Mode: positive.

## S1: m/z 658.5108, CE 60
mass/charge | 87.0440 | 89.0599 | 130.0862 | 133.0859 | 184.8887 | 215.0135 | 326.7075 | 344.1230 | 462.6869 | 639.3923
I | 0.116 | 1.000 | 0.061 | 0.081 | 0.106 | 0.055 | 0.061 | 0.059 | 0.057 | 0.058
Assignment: Ion C33H72NO11+, likely [M+NH4]+ of C33H68O11; structure open. Likely class: Organooxygen compounds.
Peaks: m/z 87.0440 C4H7O2+; m/z 89.0599 C4H9O2+; m/z 133.0859 C6H13O3+
Possible structures for C33H68O11 [M+NH4]+ (probability): C13-Alcohol-10-ethoxylate, CCCCCCCCCCCCCOCCOCCOCCOCCOCCOCCOCCOCCOCCOCCO (45%); CC(C)CCCCCCCCCCOCCOCCOCCOCCOCCOCCOCCOCCOCCOCCO (7%); other (48%)

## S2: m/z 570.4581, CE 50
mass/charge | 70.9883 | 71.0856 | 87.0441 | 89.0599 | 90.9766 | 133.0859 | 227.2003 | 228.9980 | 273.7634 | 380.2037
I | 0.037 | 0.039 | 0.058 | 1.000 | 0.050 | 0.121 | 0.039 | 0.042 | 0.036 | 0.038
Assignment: Ion C29H64NO9+, likely [M+NH4]+ of C29H60O9; structure open.
Peaks: m/z 87.0441 C4H7O2+; m/z 89.0599 C4H9O2+; m/z 133.0859 C6H13O3+
Possible structures for C29H60O9 [M+NH4]+ (probability): CCCCCCCCCCCCCOCCOCCOCCOCCOCCOCCOCCOCCO (21%); CCCCCCCCCCCCOCC(C)OCCOCCOCCOCCOCCOCCOCCO (3%); CC(C)CCCCCCCCCCOCCOCCOCCOCCOCCOCCOCCOCCO (3%); other (73%)

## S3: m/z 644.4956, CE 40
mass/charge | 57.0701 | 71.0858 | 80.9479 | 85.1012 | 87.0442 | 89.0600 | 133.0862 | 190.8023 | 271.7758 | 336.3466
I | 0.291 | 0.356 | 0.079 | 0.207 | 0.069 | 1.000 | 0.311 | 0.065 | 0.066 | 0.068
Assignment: Ion C32H70NO11+, likely [M+NH4]+ of C32H66O11; structure open. Likely class: Organooxygen compounds.
Peaks: m/z 57.0701 C4H9+; m/z 71.0858 C5H11+; m/z 85.1012 C6H13+; m/z 87.0442 C4H7O2+; m/z 89.0600 C4H9O2+; m/z 133.0862 C6H13O3+
Possible structures for C32H66O11 [M+NH4]+ (probability): CCCCCCCCCCCCOCCOCCOCCOCCOCCOCCOCCOCCOCCOCCO (53%); other (47%)

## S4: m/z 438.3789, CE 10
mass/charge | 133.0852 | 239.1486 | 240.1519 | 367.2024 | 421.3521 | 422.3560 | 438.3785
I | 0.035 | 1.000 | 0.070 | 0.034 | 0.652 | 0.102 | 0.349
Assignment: Ion C23H52NO6+, likely [M+NH4]+ of C23H48O6; structure open. Likely class: Organooxygen compounds.
Peaks: m/z 239.1486 C10H23O6+ loss of C13H29N; m/z 421.3521 C23H49O6+ loss of NH3; m/z 438.3785 precursor
Possible structures for C23H48O6 [M+NH4]+ (probability): 2-[2-[2-[2-(2-tridecoxyethoxy)ethoxy]ethoxy]ethoxy]ethanol, CCCCCCCCCCCCCOCCOCCOCCOCCOCCO (16%); CCCCCCCCCCCC(C)OCCOCCOCCOCCOCCO (in silico) (12%); other (72%)

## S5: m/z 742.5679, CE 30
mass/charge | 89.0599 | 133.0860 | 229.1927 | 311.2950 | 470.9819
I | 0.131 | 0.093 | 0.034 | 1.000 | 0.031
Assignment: Ion C38H80NO12+, likely [M+NH4]+ of C38H76O12; structure open.
Peaks: m/z 89.0599 C4H9O2+; m/z 133.0860 C6H13O3+; m/z 311.2950 C20H39O2+
Possible structures for C38H76O12 [M+NH4]+ (probability): CCCCCCCCCCCCCCCCCC(=O)OCCOCCOCCOCCOCCOCCOCCOCCOCCOCCO (51%); other (49%)

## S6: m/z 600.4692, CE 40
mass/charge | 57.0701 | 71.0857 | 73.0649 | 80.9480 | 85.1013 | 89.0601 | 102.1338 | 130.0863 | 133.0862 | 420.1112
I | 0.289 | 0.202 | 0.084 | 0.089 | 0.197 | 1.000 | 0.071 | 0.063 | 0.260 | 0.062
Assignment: The ion is C30H66NO10+.
Peaks: m/z 57.0701 C4H9+; m/z 71.0857 C5H11+; m/z 73.0649 C4H9O+; m/z 85.1013 C6H13+; m/z 89.0601 C4H9O2+; m/z 133.0862 C6H13O3+

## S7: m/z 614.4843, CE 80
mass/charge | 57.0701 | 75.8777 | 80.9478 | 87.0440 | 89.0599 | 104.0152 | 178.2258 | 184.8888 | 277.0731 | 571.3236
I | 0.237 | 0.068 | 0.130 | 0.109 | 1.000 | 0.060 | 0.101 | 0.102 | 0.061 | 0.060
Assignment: Ion C31H68NO10+, likely [M+NH4]+ of C31H64O10; structure open. Likely class: Organooxygen compounds.
Peaks: m/z 57.0701 C4H9+; m/z 87.0440 C4H7O2+; m/z 89.0599 C4H9O2+
Possible structures for C31H64O10 [M+NH4]+ (probability): CCCCCCCCCCCCCOCCOCCOCCOCCOCCOCCOCCOCCOCCO (46%); CCCCCCCOCCOCCOCCOCCOCCOCCOCCOCCOCCOCCCCCC (9%); other (45%)

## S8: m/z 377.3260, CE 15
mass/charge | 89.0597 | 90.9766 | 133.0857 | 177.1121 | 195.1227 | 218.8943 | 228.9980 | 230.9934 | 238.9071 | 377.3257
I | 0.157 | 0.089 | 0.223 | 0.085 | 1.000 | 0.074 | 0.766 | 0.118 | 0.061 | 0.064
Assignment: Ion C21H45O5+, likely [M+H]+ of C21H44O5; structure open. Likely class: Organooxygen compounds.
Peaks: m/z 195.1227 C8H19O5+ loss of C13H26; m/z 377.3257 precursor
Possible structures for C21H44O5 [M+H]+ (probability): 2-[2-[2-(2-tridecoxyethoxy)ethoxy]ethoxy]ethanol, CCCCCCCCCCCCCOCCOCCOCCOCCO (12%); other (88%)

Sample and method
Study organism: Homo sapiens
Data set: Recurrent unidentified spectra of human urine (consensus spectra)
